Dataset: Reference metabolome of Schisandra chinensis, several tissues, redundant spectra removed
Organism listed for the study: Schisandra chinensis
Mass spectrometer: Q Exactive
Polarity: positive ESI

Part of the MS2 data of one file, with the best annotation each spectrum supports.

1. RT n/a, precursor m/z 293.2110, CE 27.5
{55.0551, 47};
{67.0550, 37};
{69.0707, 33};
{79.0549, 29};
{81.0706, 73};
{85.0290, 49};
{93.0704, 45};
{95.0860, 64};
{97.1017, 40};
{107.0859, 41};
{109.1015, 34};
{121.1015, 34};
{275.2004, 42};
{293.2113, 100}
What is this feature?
FA 18:3;O2, C18H30O4, [M+H-H2O]+ (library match). Only the carbons, unsaturation and extra oxygens of the chain are known. (fatty acid).
Assigned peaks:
293.2113 C18H29O3+ precursor
275.2004 C18H27O2+ loss of H2O
121.1015 C9H13+
109.1015 C8H13+
107.0859 C8H11+
97.1017 C7H13+
95.0860 C7H11+
93.0704 C7H9+
81.0706 C6H9+
79.0549 C6H7+
69.0707 C5H9+
67.0550 C5H7+
55.0551 C4H7+

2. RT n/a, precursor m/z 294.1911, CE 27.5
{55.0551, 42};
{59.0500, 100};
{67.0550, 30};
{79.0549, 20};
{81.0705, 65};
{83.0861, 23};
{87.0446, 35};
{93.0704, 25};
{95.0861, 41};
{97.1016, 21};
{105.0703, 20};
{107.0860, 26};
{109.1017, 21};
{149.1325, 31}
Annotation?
Likely formula C13H24O6 ([M+NH4]+, ion C13H28NO6+).
Assigned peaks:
149.1325 C11H17+
109.1017 C8H13+
107.0860 C8H11+
105.0703 C8H9+
97.1016 C7H13+
95.0861 C7H11+
93.0704 C7H9+
87.0446 C4H7O2+
83.0861 C6H11+
81.0705 C6H9+
79.0549 C6H7+
67.0550 C5H7+
59.0500 C3H7O+
55.0551 C4H7+

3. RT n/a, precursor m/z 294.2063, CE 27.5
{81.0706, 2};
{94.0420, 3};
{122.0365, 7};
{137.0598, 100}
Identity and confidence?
Ion formula C17H28NO3+; adduct and structure open. Class: Phenols.
Assigned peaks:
137.0598 C8H9O2+

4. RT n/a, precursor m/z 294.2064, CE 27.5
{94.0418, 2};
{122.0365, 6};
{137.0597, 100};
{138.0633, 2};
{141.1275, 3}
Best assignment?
Ion formula C17H28NO3+; adduct and structure open. Class: Phenols.
Assigned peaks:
137.0597 C8H9O2+

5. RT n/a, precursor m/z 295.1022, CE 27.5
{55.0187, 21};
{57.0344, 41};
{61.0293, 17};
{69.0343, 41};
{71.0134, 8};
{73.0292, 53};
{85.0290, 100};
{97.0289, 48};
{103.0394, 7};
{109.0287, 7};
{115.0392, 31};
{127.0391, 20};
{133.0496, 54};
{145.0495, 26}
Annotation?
Ion formula C11H19O9+; adduct and structure open.
Assigned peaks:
145.0495 C6H9O4+
133.0496 C5H9O4+
127.0391 C6H7O3+
115.0392 C5H7O3+
109.0287 C6H5O2+
103.0394 C4H7O3+
97.0289 C5H5O2+
85.0290 C4H5O2+
73.0292 C3H5O2+
71.0134 C3H3O2+
69.0343 C4H5O+
61.0293 C2H5O2+
57.0344 C3H5O+
55.0187 C3H3O+
Ranked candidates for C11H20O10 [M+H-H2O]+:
15% Vicianose, OC1COC(OCC2OC(O)C(O)C(O)C2O)C(O)C1O
3% O=CC(O)C(O)C(O)COC1OC(CO)C(O)C(O)C1O
82% something else

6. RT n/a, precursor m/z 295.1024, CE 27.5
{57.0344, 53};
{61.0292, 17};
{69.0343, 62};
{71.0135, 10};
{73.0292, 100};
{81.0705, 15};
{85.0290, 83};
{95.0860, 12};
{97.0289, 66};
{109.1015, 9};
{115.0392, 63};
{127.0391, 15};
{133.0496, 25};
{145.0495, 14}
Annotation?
Ion formula C11H19O9+; adduct and structure open.
Assigned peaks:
145.0495 C6H9O4+
133.0496 C5H9O4+
127.0391 C6H7O3+
115.0392 C5H7O3+
109.1015 C8H13+
97.0289 C5H5O2+
95.0860 C7H11+
85.0290 C4H5O2+
81.0705 C6H9+
73.0292 C3H5O2+
71.0135 C3H3O2+
69.0343 C4H5O+
61.0292 C2H5O2+
57.0344 C3H5O+
Ranked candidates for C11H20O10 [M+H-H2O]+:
15% Vicianose, OC1COC(OCC2OC(O)C(O)C(O)C2O)C(O)C1O
3% O=CC(O)C(O)C(O)COC1OC(CO)C(O)C(O)C1O
82% something else

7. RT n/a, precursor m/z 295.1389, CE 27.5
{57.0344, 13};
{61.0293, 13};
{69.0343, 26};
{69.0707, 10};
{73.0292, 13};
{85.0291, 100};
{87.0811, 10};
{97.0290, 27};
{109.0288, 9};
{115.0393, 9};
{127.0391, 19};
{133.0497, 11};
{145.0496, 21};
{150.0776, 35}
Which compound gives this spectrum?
Likely formula C12H22O8 ([M+H]+, ion C12H23O8+).
Assigned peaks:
145.0496 C6H9O4+
133.0497 C5H9O4+
127.0391 C6H7O3+
115.0393 C5H7O3+
109.0288 C6H5O2+
97.0290 C5H5O2+
87.0811 C5H11O+
85.0291 C4H5O2+
73.0292 C3H5O2+
69.0707 C5H9+
69.0343 C4H5O+
61.0293 C2H5O2+
57.0344 C3H5O+

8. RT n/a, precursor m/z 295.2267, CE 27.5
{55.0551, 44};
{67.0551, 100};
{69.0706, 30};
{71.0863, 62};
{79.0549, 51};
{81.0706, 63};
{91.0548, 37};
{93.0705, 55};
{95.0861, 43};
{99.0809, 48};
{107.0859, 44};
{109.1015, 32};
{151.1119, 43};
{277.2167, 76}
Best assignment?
Ion formula C18H31O3+; adduct and structure open.
Assigned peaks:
277.2167 C18H29O2+ loss of H2O
151.1119 C10H15O+
109.1015 C8H13+
107.0859 C8H11+
99.0809 C6H11O+
95.0861 C7H11+
93.0705 C7H9+
91.0548 C7H7+
81.0706 C6H9+
79.0549 C6H7+
71.0863 C5H11+
69.0706 C5H9+
67.0551 C5H7+
55.0551 C4H7+

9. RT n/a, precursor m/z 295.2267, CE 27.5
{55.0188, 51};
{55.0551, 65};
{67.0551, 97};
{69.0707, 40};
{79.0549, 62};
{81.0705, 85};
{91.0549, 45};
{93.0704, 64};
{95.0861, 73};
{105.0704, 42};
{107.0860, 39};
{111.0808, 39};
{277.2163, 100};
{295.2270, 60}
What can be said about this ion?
Ion formula C18H31O3+; adduct and structure open.
Assigned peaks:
295.2270 C18H31O3+ precursor
277.2163 C18H29O2+ loss of H2O
111.0808 C7H11O+
107.0860 C8H11+
105.0704 C8H9+
95.0861 C7H11+
93.0704 C7H9+
91.0549 C7H7+
81.0705 C6H9+
79.0549 C6H7+
69.0707 C5H9+
67.0551 C5H7+
55.0551 C4H7+
55.0188 C3H3O+

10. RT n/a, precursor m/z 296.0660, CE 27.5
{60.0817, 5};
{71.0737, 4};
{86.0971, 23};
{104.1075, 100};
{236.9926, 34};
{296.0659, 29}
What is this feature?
Best structure, with high confidence: Glycero-3-phosphocholine, C[N+](C)(C)CCOP(=O)([O-])OCC(O)CO (C8H20NO6P, [M+K]+). Class: Glycerophospholipids.
Assigned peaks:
296.0659 C8H20KNO6P+ precursor
236.9926 C5H11KO6P+ from *CCOP(=O)([O-])OCC(O)CO
104.1075 C5H14NO+ choline
86.0971 C5H12N+
60.0817 C3H10N+ protonated trimethylamine
Ranked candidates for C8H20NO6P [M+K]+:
95% Glycero-3-phosphocholine, C[N+](C)(C)CCOP(=O)([O-])OCC(O)CO
5% something else

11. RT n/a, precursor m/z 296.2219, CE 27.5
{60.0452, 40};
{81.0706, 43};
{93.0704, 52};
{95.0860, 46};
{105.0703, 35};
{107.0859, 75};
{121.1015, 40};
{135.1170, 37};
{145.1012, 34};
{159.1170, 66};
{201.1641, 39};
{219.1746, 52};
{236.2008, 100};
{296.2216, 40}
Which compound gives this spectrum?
Ion formula C17H30NO3+; adduct and structure open.
Assigned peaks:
296.2216 C17H30NO3+ precursor
236.2008 C15H26NO+ loss of C2H4O2
219.1746 C15H23O+ loss of C2H7NO2
201.1641 C15H21+ loss of C2H9NO3
159.1170 C12H15+
145.1012 C11H13+
135.1170 C10H15+
121.1015 C9H13+
107.0859 C8H11+
105.0703 C8H9+
95.0860 C7H11+
93.0704 C7H9+
81.0706 C6H9+
60.0452 C2H6NO+

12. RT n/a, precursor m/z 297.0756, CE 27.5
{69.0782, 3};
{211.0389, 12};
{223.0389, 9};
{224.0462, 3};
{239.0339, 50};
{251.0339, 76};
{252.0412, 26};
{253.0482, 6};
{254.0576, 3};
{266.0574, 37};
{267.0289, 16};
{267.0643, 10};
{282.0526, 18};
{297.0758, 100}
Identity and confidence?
Ion formula C17H13O5+; adduct and structure open.
Assigned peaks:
297.0758 C17H13O5+ precursor
282.0526 C16H10O5+•
266.0574 C16H10O4+•
252.0412 C15H8O4+•
211.0389 C13H7O3+ loss of C4H6O2

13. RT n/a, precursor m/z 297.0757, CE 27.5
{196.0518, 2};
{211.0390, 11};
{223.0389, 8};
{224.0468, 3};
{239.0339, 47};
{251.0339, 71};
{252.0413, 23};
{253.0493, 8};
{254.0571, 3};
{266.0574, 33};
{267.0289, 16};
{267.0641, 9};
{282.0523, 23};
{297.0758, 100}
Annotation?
Ion formula C17H13O5+; adduct and structure open.
Assigned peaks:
297.0758 C17H13O5+ precursor
282.0523 C16H10O5+•
266.0574 C16H10O4+•
253.0493 C15H9O4+ loss of C2H4O
252.0413 C15H8O4+•
211.0390 C13H7O3+ loss of C4H6O2

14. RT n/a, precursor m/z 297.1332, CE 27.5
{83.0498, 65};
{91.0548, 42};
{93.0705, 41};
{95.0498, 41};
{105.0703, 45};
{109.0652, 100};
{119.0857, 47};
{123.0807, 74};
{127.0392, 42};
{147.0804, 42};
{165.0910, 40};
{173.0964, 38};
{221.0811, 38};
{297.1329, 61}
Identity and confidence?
Likely formula C15H20O6 ([M+H]+, ion C15H21O6+).
Assigned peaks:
297.1329 C15H21O6+ precursor
221.0811 C12H13O4+ loss of C3H8O2
173.0964 C12H13O+
165.0910 C10H13O2+
147.0804 C10H11O+
127.0392 C6H7O3+
123.0807 C8H11O+
119.0857 C9H11+
109.0652 C7H9O+
105.0703 C8H9+
95.0498 C6H7O+
93.0705 C7H9+
91.0548 C7H7+
83.0498 C5H7O+

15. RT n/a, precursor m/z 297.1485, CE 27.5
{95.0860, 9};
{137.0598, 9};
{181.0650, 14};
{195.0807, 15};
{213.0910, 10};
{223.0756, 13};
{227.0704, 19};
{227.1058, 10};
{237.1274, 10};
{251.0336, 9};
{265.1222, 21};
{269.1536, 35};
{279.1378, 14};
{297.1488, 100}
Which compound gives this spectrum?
Ion formula C19H21O3+; adduct and structure open.
Assigned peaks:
297.1488 C19H21O3+ precursor
279.1378 C19H19O2+ loss of H2O
269.1536 C18H21O2+ loss of CO
265.1222 C18H17O2+ loss of CH4O
237.1274 C17H17O+ loss of C2H4O2
227.0704 C14H11O3+ loss of C5H10
223.0756 C15H11O2+ loss of C4H10O
213.0910 C14H13O2+ loss of C5H8O
195.0807 C14H11O+
181.0650 C13H9O+
137.0598 C8H9O2+
95.0860 C7H11+

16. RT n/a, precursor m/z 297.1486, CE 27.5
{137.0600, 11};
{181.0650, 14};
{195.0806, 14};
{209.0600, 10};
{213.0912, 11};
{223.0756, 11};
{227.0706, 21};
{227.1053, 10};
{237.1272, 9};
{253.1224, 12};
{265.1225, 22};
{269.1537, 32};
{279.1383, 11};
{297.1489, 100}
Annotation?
Ion formula C19H21O3+; adduct and structure open.
Assigned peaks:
297.1489 C19H21O3+ precursor
279.1383 C19H19O2+ loss of H2O
269.1537 C18H21O2+ loss of CO
265.1225 C18H17O2+ loss of CH4O
253.1224 C17H17O2+ loss of C2H4O
237.1272 C17H17O+ loss of C2H4O2
227.0706 C14H11O3+ loss of C5H10
223.0756 C15H11O2+ loss of C4H10O
213.0912 C14H13O2+ loss of C5H8O
209.0600 C14H9O2+ loss of C5H12O
195.0806 C14H11O+
181.0650 C13H9O+
137.0600 C8H9O2+

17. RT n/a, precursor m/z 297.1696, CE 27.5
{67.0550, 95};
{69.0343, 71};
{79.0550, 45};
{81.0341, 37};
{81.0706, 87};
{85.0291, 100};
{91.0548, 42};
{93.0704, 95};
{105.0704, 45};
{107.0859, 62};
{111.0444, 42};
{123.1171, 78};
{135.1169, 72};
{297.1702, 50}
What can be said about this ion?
Ion formula C16H25O5+; adduct and structure open.
Assigned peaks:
297.1702 C16H25O5+ precursor
135.1169 C10H15+
123.1171 C9H15+
111.0444 C6H7O2+
107.0859 C8H11+
105.0704 C8H9+
93.0704 C7H9+
91.0548 C7H7+
85.0291 C4H5O2+
81.0706 C6H9+
81.0341 C5H5O+
79.0550 C6H7+
69.0343 C4H5O+
67.0550 C5H7+

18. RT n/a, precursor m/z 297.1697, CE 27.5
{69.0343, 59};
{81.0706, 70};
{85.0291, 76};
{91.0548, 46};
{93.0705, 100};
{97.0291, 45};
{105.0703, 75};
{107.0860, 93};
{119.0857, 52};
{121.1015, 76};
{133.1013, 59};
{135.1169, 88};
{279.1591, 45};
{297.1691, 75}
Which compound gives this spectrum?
Ion formula C16H25O5+; adduct and structure open.
Assigned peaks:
297.1691 C16H25O5+ precursor
279.1591 C16H23O4+ loss of H2O
135.1169 C10H15+
133.1013 C10H13+
121.1015 C9H13+
119.0857 C9H11+
107.0860 C8H11+
105.0703 C8H9+
97.0291 C5H5O2+
93.0705 C7H9+
91.0548 C7H7+
85.0291 C4H5O2+
81.0706 C6H9+
69.0343 C4H5O+

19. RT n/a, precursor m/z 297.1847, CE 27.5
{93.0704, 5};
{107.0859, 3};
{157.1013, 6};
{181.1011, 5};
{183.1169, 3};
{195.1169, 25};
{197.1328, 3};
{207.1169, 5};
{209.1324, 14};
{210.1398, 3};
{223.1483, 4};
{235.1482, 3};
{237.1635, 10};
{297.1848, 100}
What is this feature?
Ion formula C20H25O2+; adduct and structure open.
Assigned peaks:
297.1848 C20H25O2+ precursor
237.1635 C18H21+ loss of C2H4O2
235.1482 C18H19+ loss of C2H6O2
223.1483 C17H19+ loss of C3H6O2
210.1398 C16H18+•
209.1324 C16H17+ loss of C4H8O2
207.1169 C16H15+ loss of C4H10O2
197.1328 C15H17+
195.1169 C15H15+
183.1169 C14H15+
181.1011 C14H13+
157.1013 C12H13+
107.0859 C8H11+
93.0704 C7H9+

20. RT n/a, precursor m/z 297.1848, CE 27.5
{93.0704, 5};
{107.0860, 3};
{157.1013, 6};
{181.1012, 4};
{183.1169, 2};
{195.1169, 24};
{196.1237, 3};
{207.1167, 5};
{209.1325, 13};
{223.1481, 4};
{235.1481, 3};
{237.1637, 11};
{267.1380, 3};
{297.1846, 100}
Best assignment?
Ion formula C20H25O2+; adduct and structure open.
Assigned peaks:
297.1846 C20H25O2+ precursor
267.1380 C18H19O2+ loss of C2H6
237.1637 C18H21+ loss of C2H4O2
235.1481 C18H19+ loss of C2H6O2
223.1481 C17H19+ loss of C3H6O2
209.1325 C16H17+ loss of C4H8O2
207.1167 C16H15+ loss of C4H10O2
195.1169 C15H15+
183.1169 C14H15+
181.1012 C14H13+
157.1013 C12H13+
107.0860 C8H11+
93.0704 C7H9+
